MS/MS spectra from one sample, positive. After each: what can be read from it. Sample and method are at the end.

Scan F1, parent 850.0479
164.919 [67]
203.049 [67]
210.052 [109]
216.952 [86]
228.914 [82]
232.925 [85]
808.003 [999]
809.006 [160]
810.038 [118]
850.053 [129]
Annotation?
Unknown. RT 38 s.

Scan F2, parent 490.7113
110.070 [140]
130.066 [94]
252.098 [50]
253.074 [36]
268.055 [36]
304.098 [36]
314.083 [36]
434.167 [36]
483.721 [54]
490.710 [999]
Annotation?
Unassigned. RT 165 s.

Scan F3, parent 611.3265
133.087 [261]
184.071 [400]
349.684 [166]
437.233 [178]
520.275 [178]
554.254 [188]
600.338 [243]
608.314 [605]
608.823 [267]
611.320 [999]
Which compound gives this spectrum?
Unassigned. RT 203 s.

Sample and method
Sample origin: Homo sapiens
MS platform: maXis 4G
Preparation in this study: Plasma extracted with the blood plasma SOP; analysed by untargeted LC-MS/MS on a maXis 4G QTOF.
Clinical group: liver cirrhosis
Material: blood plasma
Title: Nobel twin study blood plasma
Repository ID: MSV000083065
